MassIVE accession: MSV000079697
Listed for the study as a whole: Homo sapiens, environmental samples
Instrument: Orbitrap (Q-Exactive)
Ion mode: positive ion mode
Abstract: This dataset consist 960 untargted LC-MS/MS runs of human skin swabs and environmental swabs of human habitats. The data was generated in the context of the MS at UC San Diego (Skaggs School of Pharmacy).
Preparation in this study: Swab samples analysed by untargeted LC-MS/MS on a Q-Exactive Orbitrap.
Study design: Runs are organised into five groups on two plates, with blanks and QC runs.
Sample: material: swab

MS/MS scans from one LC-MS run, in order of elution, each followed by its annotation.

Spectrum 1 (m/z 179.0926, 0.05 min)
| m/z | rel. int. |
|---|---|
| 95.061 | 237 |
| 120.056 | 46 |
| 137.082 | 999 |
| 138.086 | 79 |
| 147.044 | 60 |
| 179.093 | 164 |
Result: Best ion formula, uncertain: C8H11N4O+. Estimated probability 0.80.
Fragment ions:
  179.093 precursor
  137.082 C6H9N4+
  120.056 C6H6N3+
  95.061 C5H7N2+

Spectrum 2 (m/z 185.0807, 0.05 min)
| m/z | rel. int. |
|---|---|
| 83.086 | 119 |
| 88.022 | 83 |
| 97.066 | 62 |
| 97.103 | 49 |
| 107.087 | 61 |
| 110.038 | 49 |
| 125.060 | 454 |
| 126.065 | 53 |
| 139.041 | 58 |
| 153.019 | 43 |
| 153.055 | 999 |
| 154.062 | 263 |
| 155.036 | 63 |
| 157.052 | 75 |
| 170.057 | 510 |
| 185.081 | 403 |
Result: Likely formula C9H12O4 ([M+H]+, ion C9H13O4+). Likely class: Phenols. Estimated probability 0.99.
Fragment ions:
  185.081 precursor
  170.057 C8H10O4+•
  154.062 C8H10O3+•
  153.055 C8H9O3+
  125.060 C7H9O2+
  83.086 C6H11+

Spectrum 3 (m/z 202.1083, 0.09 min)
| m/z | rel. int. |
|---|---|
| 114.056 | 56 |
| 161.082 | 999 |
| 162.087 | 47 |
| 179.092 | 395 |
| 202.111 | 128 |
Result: Composition C10H12N5+; not identified further. Estimated probability 0.99.
Fragment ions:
  161.082 C8H9N4+

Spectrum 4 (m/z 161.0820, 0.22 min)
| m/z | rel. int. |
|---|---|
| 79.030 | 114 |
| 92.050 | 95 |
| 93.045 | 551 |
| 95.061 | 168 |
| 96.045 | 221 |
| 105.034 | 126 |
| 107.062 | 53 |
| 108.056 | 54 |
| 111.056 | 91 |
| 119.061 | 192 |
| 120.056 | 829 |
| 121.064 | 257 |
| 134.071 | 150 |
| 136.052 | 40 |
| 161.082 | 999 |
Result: Composition C8H9N4+; not identified further. Estimated probability 0.97.
Fragment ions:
  161.082 precursor
  134.071 C7H8N3+
  121.064 C6H7N3+•
  120.056 C6H6N3+
  119.061 C7H7N2+
  108.056 C5H6N3+
  95.061 C5H7N2+
  93.045 C5H5N2+
  92.050 C6H6N+
  79.030 C4H3N2+

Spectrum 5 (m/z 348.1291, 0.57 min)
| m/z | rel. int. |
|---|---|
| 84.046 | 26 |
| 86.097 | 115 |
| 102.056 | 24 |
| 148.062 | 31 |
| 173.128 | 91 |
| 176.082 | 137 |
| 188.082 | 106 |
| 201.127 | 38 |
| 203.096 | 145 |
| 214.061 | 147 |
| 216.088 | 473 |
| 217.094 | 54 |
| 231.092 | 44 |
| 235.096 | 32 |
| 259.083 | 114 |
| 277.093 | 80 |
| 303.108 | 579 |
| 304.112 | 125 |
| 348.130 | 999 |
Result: [M+H]+ of C15H17N5O5: Kinetin Riboside, OCC1OC(n2cnc3c(NCc4ccco4)ncnc32)C(O)C1O, or an isomer much like it. Estimated probability 0.91.
Chance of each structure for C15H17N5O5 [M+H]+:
  Kinetin Riboside, OCC1OC(n2cnc3c(NCc4ccco4)ncnc32)C(O)C1O 0.48
  CC#Cc1nc(N)c2c(C(N)=O)cn(C3OC(CO)C(O)C3O)c2n1 0.06
  none of these 0.46
Fragment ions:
  348.130 precursor
  303.108 C14H15N4O4+
  277.093 C12H13N4O4+
  259.083 C12H11N4O3+
  216.088 C10H10N5O+
  214.061 C11H8N3O2+
  188.082 C10H10N3O+
  176.082 C9H10N3O+
  148.062 C6H6N5+
  86.097 C5H12N+

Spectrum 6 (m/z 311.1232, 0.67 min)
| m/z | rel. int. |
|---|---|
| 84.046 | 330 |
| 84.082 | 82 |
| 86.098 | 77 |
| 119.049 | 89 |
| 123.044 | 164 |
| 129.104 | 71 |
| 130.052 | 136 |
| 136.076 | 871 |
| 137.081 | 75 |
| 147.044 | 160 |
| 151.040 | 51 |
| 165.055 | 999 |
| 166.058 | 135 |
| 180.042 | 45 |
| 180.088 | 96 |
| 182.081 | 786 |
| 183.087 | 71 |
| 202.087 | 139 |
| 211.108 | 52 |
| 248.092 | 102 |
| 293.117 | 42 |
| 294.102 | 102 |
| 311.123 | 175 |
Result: [M+H]+, C14H18N2O6, NC(CCC(O)=NC(Cc1ccc(O)cc1)C(=O)O)C(=O)O, Glutamyltyrosine [level 2].
Fragment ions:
  311.123 precursor
  248.092 C13H14NO4+
  202.087 C12H12NO2+
  182.081 C9H12NO3+
  165.055 C9H9O3+ (*C(Cc1ccc(O)cc1)C(=O)O)
  147.044 C9H7O2+
  136.076 C8H10NO+ tyrosine immonium
  123.044 C7H7O2+
  119.049 C8H7O+

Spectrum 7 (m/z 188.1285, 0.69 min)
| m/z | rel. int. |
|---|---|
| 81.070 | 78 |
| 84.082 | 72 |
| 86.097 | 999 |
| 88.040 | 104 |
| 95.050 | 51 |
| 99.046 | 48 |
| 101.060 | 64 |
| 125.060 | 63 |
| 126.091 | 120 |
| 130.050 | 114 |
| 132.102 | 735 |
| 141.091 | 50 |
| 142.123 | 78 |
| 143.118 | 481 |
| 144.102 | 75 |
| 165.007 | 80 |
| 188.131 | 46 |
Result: Composition C9H18NO3+; not identified further. Likely class: Carboxylic acids and derivatives. Estimated probability 1.00.
Fragment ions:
  144.102 C7H14NO2+
  142.123 C8H16NO+
  141.091 C8H13O2+
  132.102 C6H14NO2+
  130.050 C5H8NO3+
  126.091 C7H12NO+
  125.060 C7H9O2+
  101.060 C5H9O2+
  95.050 C6H7O+
  88.040 C3H6NO2+
  86.097 C5H12N+
  81.070 C6H9+

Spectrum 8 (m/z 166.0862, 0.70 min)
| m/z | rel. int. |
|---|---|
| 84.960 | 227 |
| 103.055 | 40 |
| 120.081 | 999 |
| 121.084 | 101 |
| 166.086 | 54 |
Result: Composition C9H12NO2+; not identified further. Estimated probability 1.00.
Fragment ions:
  166.086 precursor
  120.081 C8H10N+
  103.055 C8H7+

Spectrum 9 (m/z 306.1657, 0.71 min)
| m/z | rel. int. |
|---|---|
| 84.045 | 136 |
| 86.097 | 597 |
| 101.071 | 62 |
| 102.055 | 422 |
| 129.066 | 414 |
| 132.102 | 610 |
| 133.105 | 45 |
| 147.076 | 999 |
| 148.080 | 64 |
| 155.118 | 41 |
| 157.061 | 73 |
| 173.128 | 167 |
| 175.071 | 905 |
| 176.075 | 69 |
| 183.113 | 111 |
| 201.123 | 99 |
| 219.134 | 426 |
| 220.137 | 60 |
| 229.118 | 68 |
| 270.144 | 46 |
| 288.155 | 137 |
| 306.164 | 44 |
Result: Likely formula C12H23N3O6 ([M+H]+, ion C12H24N3O6+). Likely class: Polypeptides. Estimated probability 0.99.
Chance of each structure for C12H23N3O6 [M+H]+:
  Ser-Ser-Leu, CC(C)CC(NC(=O)C(CO)NC(=O)C(N)CO)C(=O)O 0.49
  Ser-Ser-Ile, CCC(C)C(NC(=O)C(CO)NC(=O)C(N)CO)C(=O)O 0.10
  none of these 0.41
Fragment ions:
  306.164 precursor
  288.155 C12H22N3O5+
  270.144 C12H20N3O4+
  229.118 C10H17N2O4+
  219.134 C9H19N2O4+
  201.123 C9H17N2O3+
  183.113 C9H15N2O2+
  175.071 C6H11N2O4+
  173.128 C8H17N2O2+
  157.061 C6H9N2O3+
  155.118 C8H15N2O+
  147.076 C5H11N2O3+
  132.102 C6H14NO2+
  129.066 C5H9N2O2+
  102.055 C4H8NO2+
  101.071 C4H9N2O+
  86.097 C5H12N+
  84.045 C4H6NO+

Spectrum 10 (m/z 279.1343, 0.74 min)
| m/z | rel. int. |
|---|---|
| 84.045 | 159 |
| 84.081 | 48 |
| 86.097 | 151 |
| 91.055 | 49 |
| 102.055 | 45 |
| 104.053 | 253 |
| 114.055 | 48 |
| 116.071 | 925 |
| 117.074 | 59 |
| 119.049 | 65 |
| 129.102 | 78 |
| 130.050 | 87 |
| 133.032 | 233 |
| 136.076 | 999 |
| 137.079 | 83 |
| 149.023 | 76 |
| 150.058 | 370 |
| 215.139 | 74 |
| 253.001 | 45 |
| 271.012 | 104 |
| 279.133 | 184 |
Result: [M+H]+ of C14H18N2O4: tyrosyl-proline, NC(Cc1ccc(O)cc1)C(=O)N1CCCC1C(=O)O, or an isomer much like it. Likely class: Carboxylic acids and derivatives. Estimated probability 0.91.
Chance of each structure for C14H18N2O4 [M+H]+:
  tyrosyl-proline, NC(Cc1ccc(O)cc1)C(=O)N1CCCC1C(=O)O 0.91
  none of these 0.09
Fragment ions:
  279.133 precursor
  149.023 C8H5O3+
  136.076 C8H10NO+
  130.050 C5H8NO3+
  129.102 C6H13N2O+
  119.049 C8H7O+
  116.071 C5H10NO2+
  114.055 C5H8NO2+
  102.055 C4H8NO2+
  91.055 C7H7+
  86.097 C5H12N+
  84.081 C5H10N+
  84.045 C4H6NO+

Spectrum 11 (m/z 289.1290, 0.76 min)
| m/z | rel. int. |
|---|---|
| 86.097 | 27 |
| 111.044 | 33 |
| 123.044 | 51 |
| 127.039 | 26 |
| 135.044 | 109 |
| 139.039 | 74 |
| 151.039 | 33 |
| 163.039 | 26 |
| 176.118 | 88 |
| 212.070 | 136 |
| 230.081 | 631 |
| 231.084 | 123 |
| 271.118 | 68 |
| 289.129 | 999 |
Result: Composition C14H17N4O3+; not identified further. Estimated probability 0.93.
Fragment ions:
  289.129 precursor
  271.118 C14H15N4O2+
  230.081 C13H12NO3+
  212.070 C13H10NO2+
  176.118 C10H14N3+
  163.039 C9H7O3+
  151.039 C8H7O3+
  139.039 C7H7O3+
  135.044 C8H7O2+
  127.039 C6H7O3+
  123.044 C7H7O2+
  111.044 C6H7O2+
  86.097 C5H12N+

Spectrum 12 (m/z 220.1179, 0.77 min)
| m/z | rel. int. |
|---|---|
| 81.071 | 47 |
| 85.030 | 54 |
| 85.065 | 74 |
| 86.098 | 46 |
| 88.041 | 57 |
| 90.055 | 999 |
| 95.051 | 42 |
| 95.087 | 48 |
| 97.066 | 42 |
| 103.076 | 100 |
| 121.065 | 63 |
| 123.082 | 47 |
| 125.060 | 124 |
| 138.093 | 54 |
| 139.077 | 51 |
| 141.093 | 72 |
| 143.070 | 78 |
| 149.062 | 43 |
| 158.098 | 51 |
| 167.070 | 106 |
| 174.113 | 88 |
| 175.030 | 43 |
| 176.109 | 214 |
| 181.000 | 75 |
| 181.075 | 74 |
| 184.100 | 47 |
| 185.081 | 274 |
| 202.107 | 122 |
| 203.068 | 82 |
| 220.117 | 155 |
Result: Likely formula C9H17NO5 ([M+H]+, ion C9H18NO5+). Likely class: Carboxylic acids and derivatives. Estimated probability 0.90.
Chance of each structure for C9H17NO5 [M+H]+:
  pantothenic acid, CC(C)(CO)C(O)C(=O)NCCC(=O)O 0.35
  2-[(2,4-dihydroxy-3,3-dimethylbutanoyl)amino]propanoic acid, CC(NC(=O)C(O)C(C)(C)CO)C(=O)O 0.03
  none of these 0.62
Fragment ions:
  220.117 precursor
  202.107 C9H16NO4+
  185.081 C9H13O4+
  174.113 C8H16NO3+
  167.070 C9H11O3+
  143.070 C7H11O3+
  125.060 C7H9O2+
  121.065 C8H9O+
  103.076 C5H11O2+
  90.055 C3H8NO2+
  85.065 C5H9O+

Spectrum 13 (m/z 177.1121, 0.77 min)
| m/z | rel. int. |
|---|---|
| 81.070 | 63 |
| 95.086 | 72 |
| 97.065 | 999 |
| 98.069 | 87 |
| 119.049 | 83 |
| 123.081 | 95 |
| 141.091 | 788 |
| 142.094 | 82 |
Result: Likely formula C8H16O4 ([M+H]+, ion C8H17O4+). Estimated probability 0.97.
Chance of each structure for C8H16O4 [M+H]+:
  CC(O)C1(O)CCC(O)OC1C (in silico) 0.18
  2,3-Dihydropyrenophorolic acid, CC(O)CCC(O)CCC(=O)O 0.04
  none of these 0.78
Fragment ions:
  141.091 C8H13O2+
  97.065 C6H9O+
  95.086 C7H11+
  81.070 C6H9+

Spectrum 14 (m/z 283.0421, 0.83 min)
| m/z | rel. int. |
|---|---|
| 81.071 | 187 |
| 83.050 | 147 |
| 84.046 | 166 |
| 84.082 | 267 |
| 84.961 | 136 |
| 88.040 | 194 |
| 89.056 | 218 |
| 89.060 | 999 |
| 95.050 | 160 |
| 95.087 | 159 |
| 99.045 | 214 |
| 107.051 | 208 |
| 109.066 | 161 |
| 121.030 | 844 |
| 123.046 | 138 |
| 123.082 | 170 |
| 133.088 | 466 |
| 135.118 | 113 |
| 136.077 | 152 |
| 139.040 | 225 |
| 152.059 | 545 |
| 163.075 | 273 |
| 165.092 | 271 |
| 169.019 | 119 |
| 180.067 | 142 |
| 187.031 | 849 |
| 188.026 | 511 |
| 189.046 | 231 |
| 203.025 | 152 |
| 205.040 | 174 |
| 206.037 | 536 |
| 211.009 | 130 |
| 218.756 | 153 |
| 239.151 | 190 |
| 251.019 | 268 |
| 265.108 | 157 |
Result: Not annotated.

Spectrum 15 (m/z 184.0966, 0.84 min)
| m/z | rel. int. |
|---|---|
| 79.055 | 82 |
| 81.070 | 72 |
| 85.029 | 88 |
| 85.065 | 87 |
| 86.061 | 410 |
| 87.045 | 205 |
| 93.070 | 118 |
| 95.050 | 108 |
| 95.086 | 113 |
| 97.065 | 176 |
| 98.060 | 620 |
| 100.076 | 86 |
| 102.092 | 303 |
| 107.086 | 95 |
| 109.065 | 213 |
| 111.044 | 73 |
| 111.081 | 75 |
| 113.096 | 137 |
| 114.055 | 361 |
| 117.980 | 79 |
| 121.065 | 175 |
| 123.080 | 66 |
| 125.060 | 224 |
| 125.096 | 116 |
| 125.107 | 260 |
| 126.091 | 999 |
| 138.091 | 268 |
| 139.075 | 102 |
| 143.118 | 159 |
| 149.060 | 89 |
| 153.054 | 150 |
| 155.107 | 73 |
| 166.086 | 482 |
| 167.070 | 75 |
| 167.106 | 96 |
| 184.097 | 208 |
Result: Composition C9H14NO3+; not identified further. Estimated probability 0.99.
Fragment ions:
  184.097 precursor
  167.070 C9H11O3+
  166.086 C9H12NO2+
  153.054 C8H9O3+
  149.060 C9H9O2+
  139.075 C8H11O2+
  138.091 C8H12NO+
  126.091 C7H12NO+
  125.060 C7H9O2+
  121.065 C8H9O+
  114.055 C5H8NO2+
  113.096 C7H13O+
  111.081 C7H11O+
  111.044 C6H7O2+
  109.065 C7H9O+
  107.086 C8H11+
  102.092 C5H12NO+
  100.076 C5H10NO+
  98.060 C5H8NO+
  97.065 C6H9O+
  95.086 C7H11+
  95.050 C6H7O+
  93.070 C7H9+
  87.045 C4H7O2+
  86.061 C4H8NO+
  85.065 C5H9O+
  85.029 C4H5O2+
  81.070 C6H9+
  79.055 C6H7+

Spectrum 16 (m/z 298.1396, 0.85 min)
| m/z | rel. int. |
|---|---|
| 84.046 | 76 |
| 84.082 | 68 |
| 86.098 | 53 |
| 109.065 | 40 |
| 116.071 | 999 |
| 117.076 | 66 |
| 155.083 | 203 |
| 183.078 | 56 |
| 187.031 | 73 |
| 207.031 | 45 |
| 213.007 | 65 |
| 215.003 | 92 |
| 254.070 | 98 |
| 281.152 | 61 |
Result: Unassigned.

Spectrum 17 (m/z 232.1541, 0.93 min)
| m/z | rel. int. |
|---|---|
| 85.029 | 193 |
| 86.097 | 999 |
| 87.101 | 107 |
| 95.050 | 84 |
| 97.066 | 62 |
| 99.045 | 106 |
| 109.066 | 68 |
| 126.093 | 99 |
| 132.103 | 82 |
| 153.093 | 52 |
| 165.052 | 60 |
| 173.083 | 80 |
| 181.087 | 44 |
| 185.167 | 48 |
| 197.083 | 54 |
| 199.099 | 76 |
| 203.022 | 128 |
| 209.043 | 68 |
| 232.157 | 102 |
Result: Composition C11H22NO4+; not identified further. Likely class: Carboxylic acids and derivatives. Estimated probability 1.00.
Fragment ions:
  99.045 C5H7O2+
  86.097 C5H12N+
  85.029 C4H5O2+

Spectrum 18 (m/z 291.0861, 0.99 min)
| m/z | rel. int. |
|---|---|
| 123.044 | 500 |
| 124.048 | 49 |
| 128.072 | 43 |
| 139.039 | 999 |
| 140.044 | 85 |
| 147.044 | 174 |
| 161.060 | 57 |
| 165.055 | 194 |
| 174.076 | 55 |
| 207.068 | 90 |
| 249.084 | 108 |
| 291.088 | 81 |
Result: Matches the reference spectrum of epicatechin. Formula C15H14O6, ion [M+H]+, structure Oc1cc(O)c2c(c1)OC(c1ccc(O)c(O)c1)C(O)C2. Ambiguous: 3`,4,4`,5,7-Pentahydroxyflavan (Oc1cc(O)c2c(c1)OC(c1ccc(O)c(O)c1)CC2O) fits too.
Fragment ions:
  291.088 precursor
  165.055 C9H9O3+
  161.060 C10H9O2+
  147.044 C9H7O2+
  139.039 C7H7O3+
  123.044 C7H7O2+
